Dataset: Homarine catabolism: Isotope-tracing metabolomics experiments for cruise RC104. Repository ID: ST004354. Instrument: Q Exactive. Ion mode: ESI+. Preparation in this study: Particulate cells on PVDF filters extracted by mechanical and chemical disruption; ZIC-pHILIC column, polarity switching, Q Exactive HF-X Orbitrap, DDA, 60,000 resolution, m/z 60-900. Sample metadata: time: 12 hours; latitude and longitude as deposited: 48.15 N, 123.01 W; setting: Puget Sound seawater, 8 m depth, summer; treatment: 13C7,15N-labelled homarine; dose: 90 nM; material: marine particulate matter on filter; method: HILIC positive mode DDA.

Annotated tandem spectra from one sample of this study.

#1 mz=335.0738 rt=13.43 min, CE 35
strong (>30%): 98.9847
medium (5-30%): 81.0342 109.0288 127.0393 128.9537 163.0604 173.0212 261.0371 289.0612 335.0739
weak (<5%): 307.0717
C9H20O11P+; most likely C9H19O11P as [M+H]+. No structure assigned. Class: Glycerophospholipids. (p = 0.99).
Ranked candidates for C9H19O11P [M+H]+: 39% Glycerylphosphoinositol, O=P(O)(OCC(O)CO)OC1C(O)C(O)C(O)C(O)C1O | 4% O=P(O)(OCC(O)CO)OC1OC(CO)C(O)C(O)C1O | 3% O=P(O)(OC(CO)CO)OC1C(O)C(O)C(O)C(O)C1O (in silico) | 54% something else
Assigned peaks: 335.0739 C9H20O11P+ precursor | 261.0371 C6H14O9P+ (C3H6O2 lost) | 173.0212 C3H10O6P+ (C6H10O5 lost) | 163.0604 C6H11O5+ (C3H9O6P lost) | 127.0393 C6H7O3+ | 109.0288 C6H5O2+ | 98.9847 H4O4P+ | 81.0342 C5H5O+

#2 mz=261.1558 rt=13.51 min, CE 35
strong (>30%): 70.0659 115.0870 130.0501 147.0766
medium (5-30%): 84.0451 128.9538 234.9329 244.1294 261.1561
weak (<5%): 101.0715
C10H21N4O4+; most likely C10H20N4O4 as [M+H]+. No structure assigned. (p = 0.99).
Ranked candidates for C10H20N4O4 [M+H]+: 16% NCCCC(N)C(=O)NC(CCC(N)=O)C(=O)O (in silico) | 84% something else
Assigned peaks: 261.1561 C10H21N4O4+ precursor | 244.1294 C10H18N3O4+ (NH3 lost) | 147.0766 C5H11N2O3+ (C5H10N2O lost) | 130.0501 C5H8NO3+ (C5H13N3O lost) | 115.0870 C5H11N2O+ (C5H10N2O3 lost) | 101.0715 C4H9N2O+ (C6H12N2O3 lost) | 84.0451 C4H6NO+ (C6H15N3O3 lost) | 70.0659 C4H8N+ (C6H13N3O4 lost)

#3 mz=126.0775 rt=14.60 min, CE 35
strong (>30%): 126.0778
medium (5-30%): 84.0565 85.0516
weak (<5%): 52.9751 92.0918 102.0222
The ion is C4H8N5+. (p = 1.00).
Assigned peaks: 126.0778 C4H8N5+ precursor | 84.0565 C3H6N3+ (CH2N2 lost)

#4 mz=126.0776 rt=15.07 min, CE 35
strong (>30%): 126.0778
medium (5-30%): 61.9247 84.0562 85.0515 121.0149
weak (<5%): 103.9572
The ion is C4H8N5+. (p = 1.00).
Assigned peaks: 126.0778 C4H8N5+ precursor | 84.0562 C3H6N3+ (CH2N2 lost)

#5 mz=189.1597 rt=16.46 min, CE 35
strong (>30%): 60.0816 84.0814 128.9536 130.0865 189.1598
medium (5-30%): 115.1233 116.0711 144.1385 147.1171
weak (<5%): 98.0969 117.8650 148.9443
The ion is C9H21N2O2+. (p = 1.00).
Assigned peaks: 189.1598 C9H21N2O2+ precursor | 144.1385 C8H18NO+ (CH3NO lost) | 130.0865 C6H12NO2+ (C3H9N lost) | 116.0711 C5H10NO2+ (C4H11N lost) | 115.1233 C6H15N2+ (C3H6O2 lost) | 98.0969 C6H12N+ (C3H9NO2 lost) | 84.0814 C5H10N+ (C4H11NO2 lost) | 60.0816 C3H10N+ (C6H11NO2 lost)

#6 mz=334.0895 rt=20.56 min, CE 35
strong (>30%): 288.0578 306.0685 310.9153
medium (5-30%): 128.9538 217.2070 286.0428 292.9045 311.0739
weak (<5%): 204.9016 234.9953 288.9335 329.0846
Not annotated.

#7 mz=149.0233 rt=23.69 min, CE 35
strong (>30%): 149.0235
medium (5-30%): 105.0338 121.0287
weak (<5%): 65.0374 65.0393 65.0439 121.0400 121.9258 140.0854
The ion is C8H5O3+. (p = 1.00).
Assigned peaks: 149.0235 C8H5O3+ precursor | 121.0287 C7H5O2+ (CO lost) | 105.0338 C7H5O+ (CO2 lost) | 65.0393 C5H5+ (C3O3 lost)
